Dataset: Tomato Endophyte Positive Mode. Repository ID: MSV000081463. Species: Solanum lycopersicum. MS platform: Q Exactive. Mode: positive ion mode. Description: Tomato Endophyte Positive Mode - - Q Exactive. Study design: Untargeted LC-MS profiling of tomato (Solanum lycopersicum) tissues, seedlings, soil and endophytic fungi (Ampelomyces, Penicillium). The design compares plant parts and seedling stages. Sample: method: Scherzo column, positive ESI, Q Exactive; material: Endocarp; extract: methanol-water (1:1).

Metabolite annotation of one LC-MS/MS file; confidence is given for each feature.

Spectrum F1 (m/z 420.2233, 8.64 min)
70.066 : 45 [C4H8N+]
79.054 : 2
81.070 : 6 [C6H9+]
83.086 : 3
85.029 : 4
86.097 : 2
93.070 : 2
95.086 : 2
97.101 : 9 [C7H13+]
99.081 : 2
105.070 : 2
107.086 : 2
109.101 : 2
116.071 : 100 [C5H10NO2+]
125.096 : 4 [C8H13O+]
161.132 : 2
162.136 : 2
212.164 : 4 [C12H22NO2+]
240.160 : 27 [C13H22NO3+]
258.170 : 73 [C13H24NO4+]
273.221 : 3
274.225 : 2
C19H34NO9+; most likely C19H33NO9 as [M+H]+. No structure assigned. Class: Fatty Acyls. Estimated probability 0.91.

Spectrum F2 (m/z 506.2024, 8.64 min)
85.029 : 1
86.097 : 1
117.034 : 5 [C8H5O+]
119.049 : 1
145.029 : 32 [C9H5O2+]
149.060 : 2
151.075 : 3
177.055 : 100 [C10H9O3+]
207.066 : 1
344.150 : 12 [C19H22NO5+]
C25H32NO10+; most likely C25H31NO10 as [M+H]+. No structure assigned. Class: Organooxygen compounds. Estimated probability 0.97.
Possible structures for C25H31NO10 [M+H]+ (probability): Cimicifugamide, COc1cc(CCNC(=O)C=Cc2ccc(OC3OC(CO)C(O)C(O)C3O)c(OC)c2)ccc1O, p=0.28; COc1cc(C=CC(=O)NCCc2ccc(OC3OC(CO)C(O)C(O)C3O)c(OC)c2)ccc1O (in silico), p=0.13; none of these, p=0.59

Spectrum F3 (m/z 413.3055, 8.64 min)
81.070 : 11 [C6H9+]
93.070 : 5 [C7H9+]
95.086 : 5 [C7H11+]
107.086 : 7 [C8H11+]
121.101 : 5 [C9H13+]
131.086 : 7 [C10H11+]
133.101 : 8 [C10H13+]
139.112 : 6 [C9H15O+]
143.086 : 6 [C11H11+]
145.101 : 9 [C11H13+]
157.101 : 15 [C12H13+]
163.112 : 6 [C11H15O+]
171.117 : 9 [C13H15+]
181.123 : 6 [C11H17O2+]
211.148 : 7 [C16H19+]
213.164 : 34 [C16H21+]
229.159 : 6 [C16H21O+]
231.175 : 7 [C16H23O+]
269.190 : 5 [C19H25O+]
315.233 : 5 [C21H31O2+ (loss of C6H10O)]
395.295 : 9 [C27H39O2+ (loss of H2O)]
413.306 : 100 [precursor]
Composition C27H41O3+; not identified further. Estimated probability 1.00.

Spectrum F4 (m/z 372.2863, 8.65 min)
86.097 : 100 [C5H12N+]
146.118 : 12 [C7H16NO2+]
199.181 : 34 [C11H23N2O+]
227.176 : 12 [C12H23N2O2+]
259.201 : 3
C19H38N3O4+; most likely C19H37N3O4 as [M+H]+. No structure assigned. Estimated probability 0.99.

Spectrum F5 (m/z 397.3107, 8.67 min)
81.070 : 22 [C6H9+]
93.070 : 8 [C7H9+]
95.086 : 14 [C7H11+]
105.070 : 13 [C8H9+]
107.086 : 11 [C8H11+]
109.101 : 13 [C8H13+]
119.086 : 9 [C9H11+]
121.101 : 9 [C9H13+]
131.086 : 9 [C10H11+]
133.101 : 9 [C10H13+]
145.101 : 9 [C11H13+]
157.101 : 10 [C12H13+]
159.117 : 13 [C12H15+]
199.148 : 9 [C15H19+]
211.148 : 9 [C16H19+]
213.164 : 17 [C16H21+]
215.180 : 8 [C16H23+]
225.164 : 12 [C17H21+]
253.159 : 15 [C18H21O+]
255.175 : 8 [C18H23O+]
379.300 : 26 [C27H39O+ (loss of H2O)]
397.311 : 100 [precursor]
Composition C27H41O2+; not identified further. Class: Steroids and steroid derivatives. Estimated probability 1.00.

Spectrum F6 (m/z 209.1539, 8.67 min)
79.054 : 4
81.034 : 9 [C5H5O+]
81.070 : 7 [C6H9+]
93.070 : 4
95.049 : 8 [C6H7O+]
95.086 : 9 [C7H11+]
97.065 : 4
105.070 : 4
107.086 : 10 [C8H11+]
109.065 : 11 [C7H9O+]
119.086 : 5 [C9H11+ (loss of C4H10O2)]
121.101 : 13 [C9H13+ (loss of C4H8O2)]
123.081 : 10 [C8H11O+ (loss of C5H10O)]
123.117 : 8 [C9H15+ (loss of C4H6O2)]
137.096 : 4
137.133 : 3
147.117 : 4
149.096 : 12 [C10H13O+ (loss of C3H8O)]
149.133 : 8 [C11H17+ (loss of C2H4O2)]
151.112 : 6 [C10H15O+ (loss of C3H6O)]
165.128 : 100 [C11H17O+ (loss of C2H4O)]
209.154 : 37 [precursor]
Composition C13H21O2+; not identified further. Estimated probability 1.00.

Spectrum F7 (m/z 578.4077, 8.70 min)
70.066 : 7 [C4H8N+]
81.070 : 4 [C6H9+]
85.029 : 5 [C4H5O2+]
91.039 : 4 [C3H7O3+]
95.086 : 2 [C7H11+]
97.029 : 3 [C5H5O2+]
105.070 : 3 [C8H9+]
107.086 : 3 [C8H11+]
109.101 : 2 [C8H13+]
114.092 : 3 [C6H12NO+]
124.112 : 3 [C8H14N+]
126.128 : 4 [C8H16N+]
133.101 : 2 [C10H13+]
145.101 : 4 [C11H13+]
147.117 : 7 [C11H15+]
159.117 : 4 [C12H15+]
161.133 : 14 [C12H17+]
163.039 : 2 [C9H7O3+]
173.133 : 3 [C13H17+]
255.211 : 13 [C19H27+]
560.396 : 10 [C33H54NO6+ (loss of H2O)]
578.406 : 100 [precursor]
C33H56NO7+; most likely C33H55NO7 as [M+H]+. No structure assigned. Class: Steroids and steroid derivatives. Estimated probability 0.98.
Possible structures for C33H55NO7 [M+H]+ (probability): CC1CCC2(NC1)OC1CC3C4CCC5CC(OC6OC(CO)C(O)C(O)C6O)CCC5(C)C4CCC3(C)C1C2C, p=0.46; none of these, p=0.54

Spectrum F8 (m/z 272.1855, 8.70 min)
70.065 : 50 [C4H8N+]
79.054 : 3
81.070 : 6 [C6H9+]
83.049 : 2
84.081 : 2
93.070 : 7 [C7H9+]
95.086 : 4 [C7H11+]
97.065 : 2
97.101 : 3
111.117 : 1
116.071 : 100 [C5H10NO2+]
121.101 : 6 [C9H13+]
130.086 : 2
139.112 : 7 [C9H15O+]
168.065 : 1
184.097 : 1
208.170 : 3
254.175 : 66 [C14H24NO3+ (loss of H2O)]
272.186 : 2 [precursor]
Composition C14H26NO4+; not identified further. Class: Carboxylic acids and derivatives. Estimated probability 1.00.

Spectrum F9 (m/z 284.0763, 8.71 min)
85.029 : 16 [C4H5O2+]
110.060 : 4
118.065 : 4
131.034 : 3
131.049 : 3
136.039 : 9 [C7H6NO2+]
146.060 : 5 [C9H8NO+]
148.076 : 5 [C9H10NO+]
153.042 : 8
154.050 : 10 [C7H8NO3+]
164.034 : 4
174.055 : 40 [C10H8NO2+]
176.035 : 3
176.071 : 4 [C10H10NO2+]
192.066 : 17 [C10H10NO3+ (loss of C2H4O4)]
202.050 : 95 [C11H8NO3+ (loss of CH6O4)]
220.061 : 100 [C11H10NO4+ (loss of CH2O2 + H2O)]
230.045 : 3
238.071 : 49 [C11H12NO5+ (loss of CH2O2)]
248.056 : 67 [C12H10NO5+ (loss of 2 H2O)]
266.066 : 23 [C12H12NO6+ (loss of H2O)]
284.076 : 14 [precursor]
C12H14NO7+; most likely C12H13NO7 as [M+H]+. No structure assigned. Estimated probability 1.00.
Possible structures for C12H13NO7 [M+H]+ (probability): O=C(O)CCC(Nc1cc(C(=O)O)ccc1O)C(=O)O, p=0.21; O=C(O)CCC(Nc1c(O)cccc1C(=O)O)C(=O)O, p=0.04; none of these, p=0.75

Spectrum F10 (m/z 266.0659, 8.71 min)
85.029 : 2
118.065 : 9 [C8H8N+]
131.050 : 2
136.039 : 9 [C7H6NO2+]
146.060 : 9 [C9H8NO+]
148.076 : 3
164.035 : 2
174.055 : 48 [C10H8NO2+ (loss of C2H4O4)]
176.035 : 1
176.071 : 3
192.066 : 5 [C10H10NO3+ (loss of C2H2O3)]
202.050 : 100 [C11H8NO3+ (loss of CH2O2 + H2O)]
220.061 : 52 [C11H10NO4+ (loss of CH2O2)]
230.045 : 4 [C12H8NO4+ (loss of 2 H2O)]
248.055 : 47 [C12H10NO5+ (loss of H2O)]
266.066 : 14 [precursor]
Composition C12H12NO6+; not identified further. Estimated probability 1.00.

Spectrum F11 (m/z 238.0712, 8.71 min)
85.029 : 4
103.054 : 3
118.065 : 9 [C8H8N+]
120.045 : 1
120.081 : 1
130.065 : 4 [C9H8N+]
131.049 : 6 [C9H7O+]
136.039 : 6 [C7H6NO2+]
146.060 : 13 [C9H8NO+ (loss of C2H4O4)]
147.068 : 3
148.076 : 10 [C9H10NO+ (loss of C2H2O4)]
162.019 : 1
163.039 : 1
164.034 : 9 [C8H6NO3+ (loss of C3H6O2)]
174.055 : 45 [C10H8NO2+ (loss of CH2O2 + H2O)]
176.034 : 6 [C9H6NO3+ (loss of C2H6O2)]
190.050 : 3
192.066 : 31 [C10H10NO3+ (loss of CH2O2)]
202.050 : 57 [C11H8NO3+ (loss of 2 H2O)]
220.061 : 100 [C11H10NO4+ (loss of H2O)]
238.071 : 22 [precursor]
Composition C11H12NO5+; not identified further. Estimated probability 1.00.

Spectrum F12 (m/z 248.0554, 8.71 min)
91.054 : 1
118.065 : 13 [C8H8N+]
120.081 : 1
146.060 : 10 [C9H8NO+]
174.055 : 55 [C10H8NO2+ (loss of C2H2O3)]
202.050 : 100 [C11H8NO3+ (loss of CH2O2)]
230.045 : 4 [C12H8NO4+ (loss of H2O)]
248.056 : 25 [precursor]
Composition C12H10NO5+; not identified further. Estimated probability 1.00.

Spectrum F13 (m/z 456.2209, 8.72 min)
70.065 : 1 [C4H8N+]
86.097 : 2 [C5H12N+]
104.107 : 1 [C5H14NO+]
120.081 : 1 [C8H10N+]
136.076 : 2 [C8H10NO+]
138.053 : 1 [C5H9NNaO2+]
184.074 : 2
197.115 : 1 [C9H18NaO3+]
203.052 : 1 [C6H12NaO6+]
276.157 : 10 [C14H23NNaO3+]
283.145 : 1
294.167 : 12 [C14H25NNaO4+]
336.177 : 1 [C16H27NNaO5+]
341.158 : 1 [C15H26NaO7+]
345.152 : 1 [C14H26NaO8+]
359.168 : 14 [C15H28NaO8+ (loss of C5H7NO)]
456.221 : 100 [precursor]
C20H35NNaO9+; most likely C20H35NO9 as [M+Na]+. No structure assigned. Class: Fatty Acyls. Estimated probability 0.98.

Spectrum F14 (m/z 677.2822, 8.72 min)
70.066 : 18 [C4H8N+]
72.081 : 29 [C4H10N+]
136.076 : 27 [C8H10NO+]
146.060 : 22 [C9H8NO+]
152.071 : 21 [C8H10NO2+]
162.055 : 19 [C9H8NO2+]
164.071 : 24 [C9H10NO2+]
166.087 : 66 [C9H12NO2+]
172.040 : 17 [C10H6NO2+]
190.050 : 18 [C10H8NO3+]
204.066 : 35 [C11H10NO3+]
295.108 : 100 [C17H15N2O3+]
297.123 : 35 [C17H17N2O3+]
309.123 : 24 [C18H17N2O3+]
323.103 : 21 [C18H15N2O4+]
325.119 : 24 [C18H17N2O4+]
337.119 : 86 [C19H17N2O4+]
462.206 : 33
488.182 : 92 [C27H26N3O6+]
520.208 : 52 [C28H30N3O7+]
627.246 : 21 [C34H35N4O8+ (loss of CH6O2)]
645.256 : 25 [C34H37N4O9+ (loss of CH4O)]
C35H41N4O10+; most likely C35H40N4O10 as [M+H]+. No structure assigned. Class: Tetrapyrroles and derivatives. Estimated probability 0.98.
Possible structures for C35H40N4O10 [M+H]+ (probability): CCc1c(Cc2[nH]c3c(c2C)C(=O)C(C(=O)OC)C3c2[nH]c(CC3NC(=O)C(C(O)CO)=C3C)c(C)c2CCC(=O)O)[nH]c(C=O)c1C=O (in silico), p=0.15; none of these, p=0.85

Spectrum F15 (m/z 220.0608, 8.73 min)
72.081 : 3
91.054 : 2
103.054 : 5 [C8H7+]
105.070 : 2
118.065 : 14 [C8H8N+]
130.065 : 3
131.049 : 21 [C9H7O+ (loss of C2H3NO3)]
131.085 : 2
132.053 : 3
136.039 : 5 [C7H6NO2+ (loss of C4H4O2)]
145.101 : 2
146.060 : 17 [C9H8NO+ (loss of C2H2O3)]
147.068 : 2
148.076 : 9 [C9H10NO+ (loss of C2O3)]
164.034 : 13 [C8H6NO3+ (loss of C3H4O)]
174.055 : 54 [C10H8NO2+ (loss of CH2O2)]
176.034 : 10 [C9H6NO3+ (loss of C2H4O)]
190.050 : 3 [C10H8NO3+ (loss of CH2O)]
192.066 : 24 [C10H10NO3+ (loss of CO)]
202.050 : 76 [C11H8NO3+ (loss of H2O)]
202.123 : 2
220.061 : 100 [precursor]
Composition C11H10NO4+; not identified further. Estimated probability 1.00.

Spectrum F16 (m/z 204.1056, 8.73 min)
73.011 : 16 [C3H5S+]
76.022 : 17 [C2H6NS+]
79.054 : 8 [C6H7+]
81.070 : 61 [C6H9+]
83.086 : 13 [C6H11+]
84.045 : 4 [C4H6NO+]
85.011 : 4 [C4H5S+]
86.990 : 27 [C3H3OS+]
88.040 : 5 [C3H6NO2+]
96.044 : 5 [C5H6NO+]
97.029 : 5 [C5H5O2+]
100.112 : 100 [C6H14N+]
105.001 : 18 [C3H5O2S+ (loss of C6H13N)]
114.055 : 5 [C5H8NO2+ (loss of C4H10S)]
115.058 : 20 [C6H11S+ (loss of C3H7NO2)]
116.053 : 9 [C5H10NS+ (loss of C4H8O2)]
126.055 : 6 [C6H8NO2+ (loss of C3H10S)]
141.073 : 10 [C8H13S+ (loss of CH5NO2)]
158.100 : 39 [C8H16NS+ (loss of CH2O2)]
172.040 : 5
187.079 : 79 [C9H15O2S+ (loss of NH3)]
204.105 : 35 [precursor]
C9H18NO2S+; most likely C9H17NO2S as [M+H]+. No structure assigned. Class: Carboxylic acids and derivatives. Estimated probability 0.98.
Possible structures for C9H17NO2S [M+H]+ (probability): 2-pentyl-1,3-thiazolidine-4-carboxylic acid, CCCCCC1NC(C(=O)O)CS1, p=0.27; 2-pentan-2-yl-1,3-thiazolidine-4-carboxylic acid, CCCC(C)C1NC(C(=O)O)CS1, p=0.12; CC(C)CCC1NC(C(=O)O)CS1 (in silico), p=0.04; CCC(C)CC1NC(C(=O)O)CS1 (in silico), p=0.03; none of these, p=0.54

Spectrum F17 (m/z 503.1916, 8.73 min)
70.065 : 10
85.029 : 17 [C4H5O2+]
86.097 : 14
97.028 : 6 [C5H5O2+]
130.065 : 6
137.060 : 100 [C8H9O2+]
161.060 : 12 [C10H9O2+]
163.076 : 8 [C10H11O2+]
175.076 : 44 [C11H11O2+]
187.075 : 7 [C12H11O2+]
199.076 : 18 [C13H11O2+]
203.086 : 7 [C16H11+]
219.081 : 6 [C16H11O+]
231.081 : 9 [C17H11O+]
251.107 : 10 [C17H15O2+]
258.124 : 6
259.075 : 7 [C18H11O2+]
263.107 : 6 [C18H15O2+]
279.102 : 9 [C18H15O3+]
291.101 : 13 [C19H15O3+]
311.127 : 17 [C19H19O4+]
323.128 : 20 [C20H19O4+]
The ion is best explained as C26H31O10+.

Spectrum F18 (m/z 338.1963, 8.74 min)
71.050 : 9 [C4H7O+]
83.049 : 56 [C5H7O+]
86.097 : 100 [C5H12N+]
91.054 : 11 [C7H7+]
105.070 : 14 [C8H9+]
119.086 : 14 [C9H11+]
132.102 : 28 [C6H14NO2+]
133.101 : 10 [C10H13+]
135.081 : 31 [C9H11O+]
143.086 : 9 [C11H11+]
147.081 : 26 [C10H11O+]
161.060 : 12 [C10H9O2+]
161.096 : 63 [C11H13O+]
165.091 : 17 [C10H13O2+]
189.091 : 29 [C12H13O2+]
207.102 : 25 [C12H15O3+]
262.180 : 19 [C16H24NO2+ (loss of C2H4O3)]
274.180 : 23 [C17H24NO2+ (loss of CH2O2 + H2O)]
292.190 : 19 [C17H26NO3+ (loss of CH2O2)]
308.186 : 12 [C17H26NO4+ (loss of CH2O)]
320.186 : 25 [C18H26NO4+ (loss of H2O)]
338.197 : 14 [precursor]
Composition C18H28NO5+; not identified further. Estimated probability 1.00.
Possible structures for C18H27NO5 [M+H]+ (probability): CCC(C)C(NC(=O)CC1CCC(=O)C1CC=CCC=O)C(=O)O, p=0.12; none of these, p=0.88

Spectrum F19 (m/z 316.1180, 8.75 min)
89.039 : 3
91.054 : 4 [C7H7+]
117.034 : 4 [C8H5O+]
119.049 : 2
135.044 : 11 [C8H7O2+]
137.060 : 15 [C8H9O2+]
145.029 : 12 [C9H5O2+]
154.086 : 5 [C8H12NO2+]
163.039 : 100 [C9H7O3+]
316.118 : 2 [precursor]
Composition C17H18NO5+; not identified further. Estimated probability 1.00.

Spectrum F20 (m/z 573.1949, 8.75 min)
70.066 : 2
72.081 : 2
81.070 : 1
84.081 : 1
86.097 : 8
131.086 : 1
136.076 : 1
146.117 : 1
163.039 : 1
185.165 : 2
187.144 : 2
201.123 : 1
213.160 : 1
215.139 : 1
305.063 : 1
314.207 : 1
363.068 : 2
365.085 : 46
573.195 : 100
Not annotated.
